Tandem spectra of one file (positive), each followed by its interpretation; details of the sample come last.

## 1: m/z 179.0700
>50%: [91.0547 [C7H7+ loss of C3H4O3], 147.0440 [C9H7O2+ loss of CH4O], 119.0493 [C8H7O+ loss of C2H4O2], 179.0704 [C10H11O3+ (precursor)], 55.9351, 161.0597 [C10H9O2+ loss of H2O]]
20-50%: [128.9509, 55.0185, 105.0702 [C8H9+ loss of C2H2O3], 146.0362 [C9H6O2+•]]
Annotation: Formula C10H10O3, ion [M+H]+. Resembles Coniferyl aldehyde (COc1cc(C=CC=O)ccc1O) but not peak for peak; possibly an isomer. RT 9.1 min.

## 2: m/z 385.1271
>50%: [137.0597 [C8H9O2+]]
20-50%: [122.0364 [C7H6O2+•], 94.0418 [C6H6O+•]]
5-20%: [201.0545 [C12H9O3+], 109.0651 [C7H9O+]]
<5%: [91.0546 [C7H7+], 66.0470, 79.0548 [C6H7+], 107.0494, 115.0544]
Annotation: Tentative composition C21H21O7+. RT 9.1 min.

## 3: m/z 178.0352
>50%: [71.9908 [C2H2NS+], 114.0374 [C5H8NS+ loss of CH4OS]]
20-50%: [55.0549 [C4H7+]]
5-20%: [119.0527 [C5H11OS+ loss of CHNS], 91.0547]
<5%: [119.0494, 178.0354 [C6H12NOS2+ (precursor)], 65.0062 [CH5OS+]]
Annotation: Neutral formula C6H11NOS2 ([M+H]+); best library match sulforaphane, SMILES S(C)(=O)CCCCN=C=S. RT 9.2 min.

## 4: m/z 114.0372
>50%: [71.9908 [C2H2NS+ loss of C3H6]]
20-50%: [114.0374 [C5H8NS+ (precursor)]]
5-20%: [55.0549 [C4H7+ loss of CHNS], 72.9377]
<5%: [71.0296, 69.0705, 79.0547, 96.0812]
Annotation: Ion formula C5H8NS+; adduct and structure open. Possibly formed in the source. RT 9.2 min.

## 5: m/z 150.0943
>50%: [86.0969 [C5H12N+ loss of CH4OS]]
20-50%: [84.0813 [C5H10N+ loss of CH6OS]]
5-20%: [101.0423 [C5H9S+ loss of CH7NO], 55.0549 [C4H7+ loss of C2H9NOS], 119.0527 [C5H11OS+ loss of CH5N], 150.0950 [C6H16NOS+ (precursor)], 122.0194]
<5%: [99.0037, 118.0351, 56.9654]
Annotation: C6H16NOS+; most likely C6H15NOS as [M+H]+. No structure assigned. RT 9.2 min.

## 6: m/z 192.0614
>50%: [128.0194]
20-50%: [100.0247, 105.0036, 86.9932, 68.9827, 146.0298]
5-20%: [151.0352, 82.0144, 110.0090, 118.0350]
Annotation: Not annotated. RT 9.3 min.

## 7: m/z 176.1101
>50%: [176.1103 [C8H18NOS+ (precursor)]]
20-50%: [109.1014 [C8H13+ loss of H5NOS], 67.0548 [C5H7+], 55.0549 [C4H7+]]
5-20%: [125.0026, 97.0080, 83.0860 [C6H11+ loss of C2H7NOS], 106.9922, 81.0705 [C6H9+ loss of C2H9NOS], 78.9976]
Annotation: Ion formula C8H18NOS+; adduct and structure open. RT 9.3 min.
Chance of each structure for C8H17NOS [M+H]+: N-sulfanyloctanamide, CCCCCCCC(=O)NS: 0.26; not listed: 0.74

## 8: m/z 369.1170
>50%: [207.0651 [C11H11O4+], 91.0547 [C7H7+], 175.0390 [C10H7O3+]]
20-50%: [119.0494 [C8H7O+], 147.0440 [C9H7O2+]]
5-20%: [69.0341 [C4H5O+], 127.0391 [C6H7O3+], 65.0392 [C5H5+], 149.0232 [C8H5O3+], 179.0700 [C10H11O3+]]
Annotation: Ion formula C17H21O9+; adduct and structure open. RT 9.4 min.
Chance of each structure for C17H22O10 [M+H-H2O]+: COc1cc(C=CC(=O)OC2C(O)C(O)OC(CO)C2O)cc(OC)c1O: 0.06; Sinapoylhexoside, COc1cc(C=CC(=O)OC2OC(CO)C(O)C(O)C2O)cc(OC)c1O: 0.05; COc1cc(C=CC(=O)OCC2OC(O)C(O)C(O)C2O)cc(OC)c1O: 0.04; not listed: 0.85

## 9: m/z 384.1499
>50%: [79.0548 [C6H7+], 124.1122 [C8H14N+], 55.0549 [C4H7+], 85.0289 [C4H5O2+]]
20-50%: [107.0858 [C8H11+], 82.0656 [C5H8N+], 81.0703 [C6H9+], 69.0341 [C4H5O+], 61.0113 [C2H5S+], 67.0549 [C5H7+]]
Annotation: C15H30NO6S2+; most likely C15H29NO6S2 as [M+H]+. No structure assigned. RT 9.5 min.
Chance of each structure for C15H29NO6S2 [M+H]+: CSCCCCCCCC(=NO)SC1OC(CO)C(O)C(O)C1O: 0.31; not listed: 0.69

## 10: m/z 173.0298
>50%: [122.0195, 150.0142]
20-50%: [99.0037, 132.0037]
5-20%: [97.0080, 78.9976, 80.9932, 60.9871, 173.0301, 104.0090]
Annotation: Not annotated. RT 9.5 min.

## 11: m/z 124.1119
>50%: [124.1122 [C8H14N+ (precursor)]]
20-50%: [79.0547 [C6H7+ loss of C2H7N], 82.0656 [C5H8N+ loss of C3H6]]
5-20%: [67.0548 [C5H7+ loss of C3H7N], 107.0859 [C8H11+ loss of NH3], 81.0704 [C6H9+ loss of C2H5N], 96.0448, 81.0148, 60.9583, 83.0608]
Annotation: Ion formula C8H14N+; adduct and structure open. RT 9.5 min.

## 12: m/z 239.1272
>50%: [161.0961 [C11H13O+ loss of C2H6O3], 203.1065 [C13H15O2+ loss of 2 H2O], 221.1172 [C13H17O3+ loss of H2O], 85.0289 [C4H5O2+]]
20-50%: [109.1015 [C8H13+], 137.0961 [C9H13O+]]
5-20%: [239.1277 [C13H19O4+ (precursor)], 67.0549 [C5H7+], 125.0598 [C7H9O2+], 123.0806 [C8H11O+]]
Annotation: C13H19O4+; most likely C13H18O4 as [M+H]+. No structure assigned. RT 9.7 min.

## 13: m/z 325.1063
>50%: [307.0962 [C19H15O4+ loss of H2O], 205.0647 [C15H9O+], 221.0595 [C15H9O2+], 293.0805 [C18H13O4+ loss of CH4O], 265.0856 [C17H13O3+ loss of C2H4O2], 165.0698 [C13H9+], 194.0726 [C14H10O+•], 222.0673 [C15H10O2+•], 201.0545 [C12H9O3+]]
20-50%: [250.0622 [C16H10O3+•]]
Annotation: Ion formula C19H17O5+; adduct and structure open. RT 9.8 min.

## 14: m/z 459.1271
>50%: [307.0962 [C19H15O4+], 265.0856 [C17H13O3+], 205.0647 [C15H9O+], 293.0806 [C18H13O4+], 194.0726 [C14H10O+•]]
20-50%: [222.0674 [C15H10O2+•], 325.1067 [C19H17O5+], 221.0596 [C15H9O2+], 250.0622 [C16H10O3+•], 233.0596 [C16H9O2+]]
Annotation: C23H23O10+; most likely C23H22O10 as [M+H]+. No structure assigned. RT 9.8 min.

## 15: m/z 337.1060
>50%: [305.0806 [C19H13O4+ loss of CH4O], 234.0674 [C16H10O2+•], 337.1067 [C20H17O5+ (precursor)], 205.0647 [C15H9O+]]
20-50%: [262.0622 [C17H10O3+•], 290.0571 [C18H10O4+•], 206.0725 [C15H10O+•], 277.0857 [C18H13O3+ loss of C2H4O2], 178.0776 [C14H10+•], 189.0698 [C15H9+]]
Annotation: Ion formula C20H17O5+; adduct and structure open. RT 9.8 min.

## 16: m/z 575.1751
>50%: [207.0651 [C11H11O4+]]
20-50%: [91.0547 [C7H7+], 175.0389 [C10H7O3+], 119.0493 [C8H7O+], 147.0440 [C9H7O2+]]
5-20%: [65.0392 [C5H5+]]
<5%: [149.0231 [C8H5O3+], 216.2771, 97.0288, 89.0391]
Annotation: Ion formula C28H31O13+; adduct and structure open. RT 9.9 min.

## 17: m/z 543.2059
>50%: [133.1012 [C10H13+], 191.1429 [C13H19O+], 137.0960 [C9H13O+]]
20-50%: [107.0858 [C8H11+], 151.1116 [C10H15O+], 121.1013 [C9H13+], 105.0702 [C8H9+], 127.0390 [C6H7O3+], 122.0727 [C8H10O+•], 81.0341 [C5H5O+]]
Annotation: C25H35O13+; most likely C25H34O13 as [M+H]+. No structure assigned. RT 10.1 min.
Chance of each structure for C25H34O13 [M+H]+: CC1=CC(=O)CC(C)(C)C1C=CC(C)OC1OC(COC(=O)CC(=O)O)C(O)C(OC(=O)CC(=O)O)C1O (in silico): 0.11; not listed: 0.89

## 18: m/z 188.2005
>50%: [58.0658 [C3H8N+], 76.0763 [C3H10NO+], 57.0705 [C4H9+], 188.2009 [C11H26NO+ (precursor)]]
20-50%: [71.0861 [C5H11+], 84.9602]
5-20%: [79.0548, 124.0151, 56.9654, 124.1123]
Annotation: C11H26NO+; most likely C11H25NO as [M+H]+. No structure assigned. RT 10.1 min.
Chance of each structure for C11H25NO [M+H]+: CCCCC(CC)COCCCN: 0.30; 3-(octan-3-ylamino)propan-1-ol, CCCCCC(CC)NCCCO: 0.07; CCCCCC(CC)NCC(C)O (in silico): 0.06; not listed: 0.57

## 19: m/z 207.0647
>50%: [91.0547 [C7H7+ benzyl/tropylium], 175.0389 [C10H7O3+ loss of CH4O], 119.0493 [C8H7O+ loss of C3H4O3]]
20-50%: [147.0440 [C9H7O2+ coumaroyl acylium], 207.0651 [C11H11O4+ (precursor)], 105.0701]
5-20%: [65.0392 [C5H5+], 161.0961, 149.0232 [C8H5O3+ loss of C3H6O], 89.0390 [C7H5+]]
Annotation: Neutral formula C11H12O5 ([M+H-H2O]+); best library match Sinapic acid, SMILES COc1cc(C=CC(=O)O)cc(OC)c1O. RT 10.2 min.

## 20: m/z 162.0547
>50%: [162.0549 [C9H8NO2+ (precursor)], 134.0601 [C8H8NO+ loss of CO]]
20-50%: [106.0655 [C7H8N+ loss of C2O2]]
5-20%: [107.0494 [C7H7O+ loss of C2HNO], 133.0523 [C8H7NO+•], 116.0497 [C8H6N+ loss of CH2O2], 81.0010, 144.0556, 79.0548 [C6H7+ loss of C3HNO2], 82.0656]
Annotation: C9H8NO2+; most likely C9H7NO2 as [M+H]+. No structure assigned. RT 10.2 min.
Chance of each structure for C9H7NO2 [M+H]+: 5-hydroxy-1H-indole-3-carbaldehyde, O=Cc1c[nH]c2ccc(O)cc12: 0.07; 6-hydroxy-1H-indole-3-carbaldehyde, O=Cc1c[nH]c2cc(O)ccc12: 0.06; not listed: 0.87

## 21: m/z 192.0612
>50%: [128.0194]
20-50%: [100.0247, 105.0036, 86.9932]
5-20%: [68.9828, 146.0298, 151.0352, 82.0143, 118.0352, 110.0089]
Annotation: Unassigned. RT 10.2 min.

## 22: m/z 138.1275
>50%: [138.1277 [C9H16N+ (precursor)]]
20-50%: [93.0703 [C7H9+ loss of C2H7N]]
5-20%: [79.0548 [C6H7+ loss of C3H9N], 96.0812 [C6H10N+ loss of C3H6], 82.0656 [C5H8N+ loss of C4H8], 81.0704 [C6H9+ loss of C3H7N], 55.9350, 67.0548 [C5H7+ loss of C4H9N], 128.9508, 55.0549 [C4H7+ loss of C5H9N]]
Annotation: Ion formula C9H16N+; adduct and structure open. Possibly formed in the source. RT 10.3 min.

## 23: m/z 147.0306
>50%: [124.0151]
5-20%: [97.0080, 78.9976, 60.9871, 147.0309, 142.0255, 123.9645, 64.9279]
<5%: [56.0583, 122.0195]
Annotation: Unassigned. RT 10.4 min.

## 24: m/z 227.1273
>50%: [111.0807 [C7H11O+], 195.1015 [C11H15O3+ loss of CH4O], 153.0910 [C9H13O2+ loss of C3H6O2], 169.0859 [C9H13O3+ loss of C3H6O], 107.0858 [C8H11+]]
20-50%: [55.0549 [C4H7+], 91.0547 [C7H7+], 83.0861 [C6H11+], 95.0495 [C6H7O+], 68.9977 [C3HO2+]]
Annotation: C12H19O4+; most likely C12H18O4 as [M+H]+. No structure assigned. Likely class: Keto acids and derivatives. RT 10.4 min.

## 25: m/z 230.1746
>50%: [212.1644 [C12H22NO2+ loss of H2O]]
20-50%: [69.0705 [C5H9+], 166.1590 [C11H20N+ loss of CH2O2 + H2O], 83.0860 [C6H11+]]
5-20%: [149.1325 [C11H17+ loss of CH7NO3], 93.0703 [C7H9+], 67.0549 [C5H7+], 81.0705 [C6H9+], 55.0548 [C4H7+], 79.0547 [C6H7+]]
Annotation: C12H24NO3+; most likely C12H23NO3 as [M+H]+. No structure assigned. RT 10.5 min.

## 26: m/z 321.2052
>50%: [91.0547 [C7H7+], 105.0702 [C8H9+], 79.0548 [C6H7+], 81.0704 [C6H9+], 67.0549 [C5H7+], 163.1117 [C11H15O+], 247.1691 [C16H23O2+ loss of C3H6O2], 93.0704 [C7H9+], 145.1012 [C11H13+], 219.1742 [C15H23O+]]
Annotation: Ion formula C19H29O4+; adduct and structure open. RT 10.5 min.

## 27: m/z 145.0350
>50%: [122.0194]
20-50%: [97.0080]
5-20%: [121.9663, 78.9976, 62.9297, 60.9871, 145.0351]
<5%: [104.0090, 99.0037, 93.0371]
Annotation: No annotation. RT 10.6 min.

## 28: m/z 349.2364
>50%: [275.2004 [C18H27O2+ loss of C3H6O2], 81.0704 [C6H9+], 67.0549 [C5H7+], 79.0548 [C6H7+], 105.0702 [C8H9+]]
20-50%: [91.0547 [C7H7+], 93.0703 [C7H9+], 69.0705 [C5H9+], 55.0550 [C4H7+], 131.0856 [C10H11+]]
Annotation: Ion formula C21H33O4+; adduct and structure open. RT 10.8 min.
Chance of each structure for C21H34O5 [M+H-H2O]+: CCC=CCC1C(=O)C=CC1CCCCCCCC(=O)OCC(O)CO: 0.21; not listed: 0.79

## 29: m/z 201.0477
>50%: [201.0480 [C11H9N2S+ (precursor)]]
5-20%: [58.9957 [C2H3S+], 131.9743, 142.0525 [C9H6N2+•]]
<5%: [149.9848, 160.0215 [C9H6NS+ loss of C2H3N], 55.9351, 72.9377, 174.0371 [C10H8NS+ loss of HCN], 128.9508]
Annotation: C11H9N2S+; most likely C11H8N2S as [M+H]+. No structure assigned. RT 11.6 min.
Chance of each structure for C11H8N2S [M+H]+: Camalexin, c1ccc2c(-c3nccs3)c[nH]c2c1: 0.10; not listed: 0.90

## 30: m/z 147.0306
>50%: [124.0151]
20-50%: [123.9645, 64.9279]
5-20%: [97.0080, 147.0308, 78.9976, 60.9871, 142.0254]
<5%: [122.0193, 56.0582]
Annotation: Unassigned. RT 11.7 min.

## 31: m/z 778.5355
>50%: [184.0734]
20-50%: [86.0970 [C5H12N+], 125.0000]
5-20%: [98.9846, 71.0736, 60.0814 [C3H10N+]]
<5%: [104.1074, 56.0502]
Annotation: Ion formula C42H78NNaO8P+; adduct and structure open. This ion alone may not settle the call. RT 11.8 min.

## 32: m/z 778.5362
>50%: [184.0734]
20-50%: [86.0970 [C5H12N+], 125.0000]
5-20%: [98.9846, 71.0736, 60.0814 [C3H10N+]]
<5%: [104.1073]
Annotation: Ion formula C42H78NNaO8P+; adduct and structure open. Likely class: Glycerophospholipids. This ion alone may not settle the call. RT 12.2 min.

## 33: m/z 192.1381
>50%: [119.0494 [C8H7O+ loss of C4H11N], 192.1383 [C12H18NO+ (precursor)]]
20-50%: [128.0195, 91.0547 [C7H7+], 109.0651 [C7H9O+ loss of C5H9N]]
5-20%: [100.0248, 105.0037, 86.9933, 72.0450 [C3H6NO+], 151.0352]
Annotation: Ion formula C12H18NO+; adduct and structure open. RT 12.3 min.

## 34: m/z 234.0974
>50%: [69.0705 [C5H9+], 170.0997 [C9H16NS+ loss of CH4OS]]
20-50%: [234.0980 [C10H20NOS2+ (precursor)], 55.0549 [C4H7+]]
5-20%: [114.0374 [C5H8NS+], 137.1199, 108.0811 [C7H10N+], 65.0062 [CH5OS+], 122.0966 [C8H12N+], 161.0995 [C8H17OS+ loss of C2H3NS]]
Annotation: Ion formula C10H20NOS2+; adduct and structure open. RT 12.4 min.

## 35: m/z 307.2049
>50%: [307.2054 [C22H27O+ (precursor)], 105.0702 [C8H9+], 133.1013 [C10H13+], 119.0857 [C9H11+], 143.0855 [C11H11+], 167.0855 [C13H11+], 91.0547 [C7H7+], 207.1168 [C16H15+], 128.0621 [C10H8+•], 193.1012 [C15H13+]]
Annotation: Tentative composition C22H27O+. RT 12.9 min.

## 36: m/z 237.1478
>50%: [191.1430 [C13H19O+ loss of CH2O2]]
20-50%: [219.1378 [C14H19O2+ loss of H2O], 109.0651 [C7H9O+], 57.0705 [C4H9+]]
5-20%: [193.1587 [C13H21O+ loss of CO2], 237.1484 [C14H21O3+ (precursor)], 173.1325 [C13H17+ loss of CH2O2 + H2O], 83.0497 [C5H7O+], 107.0858 [C8H11+], 135.0803 [C9H11O+]]
Annotation: C14H21O3+; most likely C14H20O3 as [M+H]+. No structure assigned. RT 13.1 min.

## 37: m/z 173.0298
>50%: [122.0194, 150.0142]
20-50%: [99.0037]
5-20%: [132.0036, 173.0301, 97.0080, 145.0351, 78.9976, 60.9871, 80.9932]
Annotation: Unassigned. RT 13.2 min.

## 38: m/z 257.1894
>50%: [121.1013 [C9H13+], 257.1897 [C18H25O+ (precursor)], 105.0702 [C8H9+]]
20-50%: [199.1480 [C15H19+ loss of C3H6O], 119.0857 [C9H11+], 143.0855 [C11H11+], 91.0547 [C7H7+], 157.1011 [C12H13+], 93.0703 [C7H9+], 145.1011 [C11H13+]]
Annotation: Ion formula C18H25O+; adduct and structure open. Likely class: Prenol lipids. RT 13.3 min.

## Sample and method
Species: Arabidopsis thaliana
Mass spectrometer: Q Exactive
Material: leaves
Method: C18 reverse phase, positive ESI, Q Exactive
Time: 1 h after wounding
Genotype: sulfotransferase 2a mutant
Treatment: wounding
Setting: ambient light
Extract: methanol-water (1:1)
Title: Athaliana WT mutant 0-6h positive mode
